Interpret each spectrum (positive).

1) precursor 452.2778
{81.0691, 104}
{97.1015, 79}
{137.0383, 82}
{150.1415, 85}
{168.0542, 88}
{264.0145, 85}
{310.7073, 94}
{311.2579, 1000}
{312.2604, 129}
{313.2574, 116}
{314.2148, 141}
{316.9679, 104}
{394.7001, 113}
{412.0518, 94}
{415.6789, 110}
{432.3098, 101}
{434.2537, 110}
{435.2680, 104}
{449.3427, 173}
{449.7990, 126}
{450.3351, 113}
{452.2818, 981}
[M+H]+ of LPE 16:1, C21H42NO7P (rule-based lipid annotation). tR 3.6 min.
Assigned peaks: 81.0691 C6H9+; 97.1015 C7H13+; 311.2579 C19H35O3+; 452.2818 precursor

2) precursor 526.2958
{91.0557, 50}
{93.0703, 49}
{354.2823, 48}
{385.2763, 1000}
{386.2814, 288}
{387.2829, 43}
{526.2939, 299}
Level 3: LPE 22:6 | C27H44NO7P | [M+H]+. Double-bond position and branching are not determined. tR 3.7 min.
Assigned peaks: 91.0557 C7H7+; 93.0703 C7H9+; 385.2763 C25H37O3+; 526.2939 precursor

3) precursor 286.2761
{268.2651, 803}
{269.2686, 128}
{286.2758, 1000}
C17H36NO2+; most likely C17H35NO2 as [M+H]+. No structure assigned. tR 3.2 min.
Assigned peaks: 268.2651 C17H34NO+; 286.2758 precursor

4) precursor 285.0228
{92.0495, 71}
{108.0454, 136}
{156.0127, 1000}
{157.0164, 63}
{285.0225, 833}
C10H9ClN4O2S, seen as [M+H]+. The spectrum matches Sulfachloropyridazine, Nc1ccc(S(=O)(=O)Nc2ccc(Cl)nn2)cc1 (MSI level 2). The spectrum does not separate it from Sulfaclozine (Nc1ccc(S(=O)(=O)Nc2cncc(Cl)n2)cc1). Belongs to Benzenoids > Benzene and substituted derivatives. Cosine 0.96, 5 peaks. tR 2.1 min.
Assigned peaks: 92.0495 C6H6N+; 108.0454 C6H6NO+; 156.0127 C6H6NO2S+; 285.0225 precursor

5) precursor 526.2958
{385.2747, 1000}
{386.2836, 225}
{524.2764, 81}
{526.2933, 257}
LPE 22:6, C27H44NO7P, [M+H]+; lysophosphatidylethanolamine by its class-specific fragments. tR 3.7 min.
Assigned peaks: 386.2836 C21H41NO3P+; 526.2933 precursor

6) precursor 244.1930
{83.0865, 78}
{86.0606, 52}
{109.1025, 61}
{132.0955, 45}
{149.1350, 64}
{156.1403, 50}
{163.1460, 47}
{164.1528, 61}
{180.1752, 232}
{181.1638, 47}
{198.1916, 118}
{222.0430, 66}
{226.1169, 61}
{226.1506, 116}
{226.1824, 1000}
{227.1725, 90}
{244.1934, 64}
Ion formula C13H26NO3+; adduct and structure open. tR 2.6 min.
Assigned peaks: 83.0865 C6H11+; 86.0606 C4H8NO+; 109.1025 C8H13+; 149.1350 C11H17+; 156.1403 C9H18NO+; 180.1752 C12H22N+; 226.1824 C13H24NO2+; 244.1934 precursor

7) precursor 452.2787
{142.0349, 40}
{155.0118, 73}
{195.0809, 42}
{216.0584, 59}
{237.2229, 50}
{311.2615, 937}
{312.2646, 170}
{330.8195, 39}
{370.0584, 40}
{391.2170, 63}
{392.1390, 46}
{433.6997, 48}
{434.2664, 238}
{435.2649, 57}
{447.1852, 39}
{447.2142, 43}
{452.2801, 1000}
Fragments are those of a lysophosphatidylethanolamine. Mass fits LPE 16:1, C21H42NO7P, as [M+H]+. tR 3.6 min.
Assigned peaks: 155.0118 C3H8O5P+; 237.2229 C16H29O+; 311.2615 C19H35O3+; 434.2664 C21H41NO6P+; 452.2801 precursor

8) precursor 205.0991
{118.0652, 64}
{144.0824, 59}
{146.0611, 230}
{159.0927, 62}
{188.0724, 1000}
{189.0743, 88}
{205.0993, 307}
[M+H]+, C11H12N2O2, NC(Cc1c[nH]c2ccccc12)C(=O)O, Tryptophan [level 2] The isomer O=C(O)CNCc1c[nH]c2ccccc12 fits about as well. Belongs to Organoheterocyclic compounds > Indoles and derivatives. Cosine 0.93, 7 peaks. tR 1.6 min.
Assigned peaks: 118.0652 C8H8N+; 144.0824 C10H10N+; 146.0611 C9H8NO+; 159.0927 C10H11N2+; 188.0724 C11H10NO2+; 205.0993 precursor

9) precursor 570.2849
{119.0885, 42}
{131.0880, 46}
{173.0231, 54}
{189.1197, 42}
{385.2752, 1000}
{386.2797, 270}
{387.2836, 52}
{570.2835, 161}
Ion formula C28H45NO9P+; adduct and structure open. Likely class: Glycerophospholipids. tR 3.7 min.
Assigned peaks: 131.0880 C10H11+; 570.2835 precursor

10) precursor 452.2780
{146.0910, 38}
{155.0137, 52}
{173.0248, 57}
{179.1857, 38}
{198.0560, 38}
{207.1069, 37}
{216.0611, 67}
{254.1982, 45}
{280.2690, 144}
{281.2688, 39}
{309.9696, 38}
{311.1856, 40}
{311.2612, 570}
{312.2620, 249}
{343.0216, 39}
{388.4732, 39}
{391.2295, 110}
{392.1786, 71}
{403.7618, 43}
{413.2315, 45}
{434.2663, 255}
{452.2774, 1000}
lysophosphatidylethanolamine; LPE 16:1; C21H42NO7P; [M+H]+. The chain is known only by its carbons and double bonds. tR 3.6 min.
Assigned peaks: 311.2612 C19H35O3+; 391.2295 C19H36O6P+; 434.2663 C21H41NO6P+; 452.2774 precursor

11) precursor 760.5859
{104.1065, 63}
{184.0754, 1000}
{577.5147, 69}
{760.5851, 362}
Lipid: PC 34:1 (C42H82NO8P, [M+H]+). Only the total of carbons and double bonds is known. tR 3.7 min.
Assigned peaks: 104.1065 C5H14NO+; 760.5851 precursor

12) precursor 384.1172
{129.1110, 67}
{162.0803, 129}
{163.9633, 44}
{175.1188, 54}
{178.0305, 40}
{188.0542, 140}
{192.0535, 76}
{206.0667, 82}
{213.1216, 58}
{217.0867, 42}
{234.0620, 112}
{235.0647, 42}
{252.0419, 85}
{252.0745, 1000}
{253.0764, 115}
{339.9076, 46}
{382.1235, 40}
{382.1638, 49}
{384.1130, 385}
C14H17N5O8, [M+H]+: S-N6-succinyladenosine or an isomer (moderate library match). O=C(O)CC(Nc1ncnc2c1ncn2C1OC(CO)C(O)C1O)C(=O)O. Compound class: Nucleosides, nucleotides, and analogues > Purine nucleosides. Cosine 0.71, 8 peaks. tR 1.6 min.
Assigned peaks: 252.0745 C9H10N5O4+; 384.1130 precursor

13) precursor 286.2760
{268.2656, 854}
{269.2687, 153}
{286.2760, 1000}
C17H36NO2+; most likely C17H35NO2 as [M+H]+. No structure assigned. tR 3.3 min.
Assigned peaks: 268.2656 C17H34NO+; 286.2760 precursor

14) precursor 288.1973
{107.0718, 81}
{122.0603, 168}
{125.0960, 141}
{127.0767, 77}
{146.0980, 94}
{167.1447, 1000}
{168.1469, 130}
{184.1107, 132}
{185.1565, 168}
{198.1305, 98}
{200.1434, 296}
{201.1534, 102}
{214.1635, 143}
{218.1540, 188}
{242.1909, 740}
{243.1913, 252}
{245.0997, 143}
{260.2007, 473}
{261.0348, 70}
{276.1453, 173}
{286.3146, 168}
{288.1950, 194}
Ion formula C18H26NO2+; adduct and structure open. tR 3.6 min.
Assigned peaks: 122.0603 C7H8NO+; 125.0960 C8H13O+; 127.0767 C7H11O2+; 146.0980 C10H12N+; 167.1447 C11H19O+; 185.1565 C11H21O2+; 198.1305 C14H16N+; 200.1434 C14H18N+; 218.1540 C14H20NO+; 242.1909 C17H24N+; 260.2007 C17H26NO+; 288.1950 precursor

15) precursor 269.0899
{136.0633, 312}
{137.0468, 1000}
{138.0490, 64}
Best structure, with high confidence: Inosine, O=c1nc[nH]c2c1ncn2C1OC(CO)C(O)C1O (C10H12N4O5, [M+H]+). Likely class: Purine nucleosides. tR 0.5 min.
Assigned peaks: 137.0468 C5H5N4O+ (*n1cnc2c(=O)nc[nH]c21)
Ranked candidates for C10H12N4O5 [M+H]+: Inosine, O=c1nc[nH]c2c1ncn2C1OC(CO)C(O)C1O, p=0.91; something else, p=0.09

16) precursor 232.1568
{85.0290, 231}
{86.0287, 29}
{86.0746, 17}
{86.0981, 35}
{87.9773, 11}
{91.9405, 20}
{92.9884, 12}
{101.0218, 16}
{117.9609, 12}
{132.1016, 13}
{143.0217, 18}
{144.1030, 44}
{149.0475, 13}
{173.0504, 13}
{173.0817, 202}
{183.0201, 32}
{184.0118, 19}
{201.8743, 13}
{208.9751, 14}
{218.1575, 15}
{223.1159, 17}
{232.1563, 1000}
Ion formula C11H22NO4+; adduct and structure open. tR 1.6 min.
Assigned peaks: 85.0290 C4H5O2+; 86.0981 C5H12N+; 132.1016 C6H14NO2+; 144.1030 C7H14NO2+; 173.0817 C8H13O4+; 232.1563 precursor

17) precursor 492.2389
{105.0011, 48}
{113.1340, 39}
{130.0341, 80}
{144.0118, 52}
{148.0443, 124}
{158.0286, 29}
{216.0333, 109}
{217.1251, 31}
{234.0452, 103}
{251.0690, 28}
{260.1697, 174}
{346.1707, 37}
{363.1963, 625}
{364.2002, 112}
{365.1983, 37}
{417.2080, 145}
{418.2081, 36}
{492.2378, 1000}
C21H38N3O8S+; most likely C21H37N3O8S as [M+H]+. No structure assigned. Likely class: Carboxylic acids and derivatives. tR 2.6 min.
Assigned peaks: 105.0011 C3H5O2S+; 113.1340 C8H17+; 130.0341 C5H8NOS+; 144.0118 C5H6NO2S+; 148.0443 C5H10NO2S+; 158.0286 C6H8NO2S+; 216.0333 C8H10NO4S+; 234.0452 C8H12NO5S+; 260.1697 C13H26NO2S+; 363.1963 C16H31N2O5S+; 417.2080 C19H33N2O6S+; 418.2081 C18H32N3O6S+; 492.2378 precursor

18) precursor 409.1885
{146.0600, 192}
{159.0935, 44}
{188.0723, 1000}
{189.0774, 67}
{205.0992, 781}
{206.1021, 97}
Ion formula C22H25N4O4+; adduct and structure open. Likely class: Indoles and derivatives. tR 1.7 min.
Assigned peaks: 146.0600 C9H8NO+; 159.0935 C10H11N2+; 188.0723 C11H10NO2+; 205.0992 C11H13N2O2+

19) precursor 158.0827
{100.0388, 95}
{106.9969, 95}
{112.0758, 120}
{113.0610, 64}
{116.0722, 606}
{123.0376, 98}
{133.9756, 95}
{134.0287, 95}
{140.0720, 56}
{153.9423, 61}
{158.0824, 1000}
C7H12NO3+; most likely C7H11NO3 as [M+H]+. No structure assigned. tR 1.8 min.
Assigned peaks: 100.0388 C4H6NO2+; 112.0758 C6H10NO+; 113.0610 C6H9O2+; 116.0722 C5H10NO2+; 140.0720 C7H10NO2+; 158.0824 precursor
Ranked candidates for C7H11NO3 [M+H]+: N-acetylproline, CC(=O)N1CCCC1C(=O)O, p=0.47; something else, p=0.53

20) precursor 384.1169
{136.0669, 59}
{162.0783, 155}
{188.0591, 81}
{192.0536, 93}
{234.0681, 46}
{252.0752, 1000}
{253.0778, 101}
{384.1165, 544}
[M+H]+, C14H17N5O8, O=C(O)CC(Nc1ncnc2c1ncn2C1OC(CO)C(O)C1O)C(=O)O, S-N6-succinyladenosine [level 2] A positional isomer or stereoisomer could give the same spectrum. (Nucleosides, nucleotides, and analogues / Purine nucleosides). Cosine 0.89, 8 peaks. tR 1.6 min.
Assigned peaks: 188.0591 C8H6N5O+; 252.0752 C9H10N5O4+ (*n1cnc2c(NC(CC(=O)O)C(=O)O)ncnc21); 384.1165 precursor

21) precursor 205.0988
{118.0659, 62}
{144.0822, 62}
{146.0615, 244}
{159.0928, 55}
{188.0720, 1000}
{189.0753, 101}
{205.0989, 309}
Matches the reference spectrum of Tryptophan. Formula C11H12N2O2, ion [M+H]+, structure NC(Cc1c[nH]c2ccccc12)C(=O)O. Alternative with the same formula: O=C(O)CNCc1c[nH]c2ccccc12. Compound class: Indoles and derivatives. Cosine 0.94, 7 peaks. tR 1.7 min.
Assigned peaks: 118.0659 C8H8N+; 144.0822 C10H10N+; 146.0615 C9H8NO+; 159.0928 C10H11N2+; 188.0720 C11H10NO2+; 205.0989 precursor

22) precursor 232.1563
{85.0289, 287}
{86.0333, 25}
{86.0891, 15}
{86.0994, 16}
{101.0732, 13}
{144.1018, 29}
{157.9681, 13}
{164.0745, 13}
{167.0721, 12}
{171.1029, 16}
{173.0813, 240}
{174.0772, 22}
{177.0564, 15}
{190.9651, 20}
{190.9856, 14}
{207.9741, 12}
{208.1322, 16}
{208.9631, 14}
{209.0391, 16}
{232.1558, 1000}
Ion formula C11H22NO4+; adduct and structure open. Likely class: Fatty Acyls. tR 1.6 min.
Assigned peaks: 85.0289 C4H5O2+; 144.1018 C7H14NO2+; 171.1029 C9H15O3+; 173.0813 C8H13O4+; 174.0772 C7H12NO4+; 232.1558 precursor

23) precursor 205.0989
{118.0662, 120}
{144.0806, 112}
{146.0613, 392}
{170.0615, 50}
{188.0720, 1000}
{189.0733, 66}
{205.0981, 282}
Neutral formula C11H12N2O2 ([M+H]+); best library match Tryptophan, SMILES NC(Cc1c[nH]c2ccccc12)C(=O)O. The spectrum does not separate it from O=C(O)CNCc1c[nH]c2ccccc12. (Indoles and derivatives). tR 1.6 min.
Assigned peaks: 118.0662 C8H8N+; 144.0806 C10H10N+; 146.0613 C9H8NO+; 170.0615 C11H8NO+; 188.0720 C11H10NO2+; 205.0981 precursor

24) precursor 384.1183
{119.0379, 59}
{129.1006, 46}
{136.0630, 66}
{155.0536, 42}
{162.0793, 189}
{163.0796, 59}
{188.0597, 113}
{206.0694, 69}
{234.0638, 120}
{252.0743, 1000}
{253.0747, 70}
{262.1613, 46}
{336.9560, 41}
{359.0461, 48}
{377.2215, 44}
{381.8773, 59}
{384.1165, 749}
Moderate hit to S-N6-succinyladenosine, O=C(O)CC(Nc1ncnc2c1ncn2C1OC(CO)C(O)C1O)C(=O)O; C14H17N5O8 as [M+H]+. The formula is firmer than the structure. Belongs to Purine nucleosides. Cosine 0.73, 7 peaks. tR 1.6 min.
Assigned peaks: 162.0793 C7H8N5+; 252.0743 C9H10N5O4+; 384.1165 precursor

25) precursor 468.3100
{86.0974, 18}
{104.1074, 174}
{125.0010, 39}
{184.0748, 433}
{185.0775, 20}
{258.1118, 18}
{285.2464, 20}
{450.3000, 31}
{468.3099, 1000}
Fragments are those of a lysophosphatidylcholine. Mass fits LPC 14:0, C22H46NO7P, as [M+H]+. tR 3.4 min.
Assigned peaks: 86.0974 C5H12N+; 104.1074 C5H14NO+; 125.0010 C2H6O4P+; 184.0748 C5H15NO4P+; 258.1118 C8H21NO6P+; 285.2464 C17H33O3+; 450.3000 C22H45NO6P+; 468.3099 precursor

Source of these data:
Sample origin: Mus musculus
MS platform: Bruker impact HD (Q-TOF)
Sample: time: embryonic day 17.5; material: fetal brain
Study: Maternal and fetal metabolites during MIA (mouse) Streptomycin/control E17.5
Keywords: microbiome, fetomaternal, pregnancy, antibiotics
MassIVE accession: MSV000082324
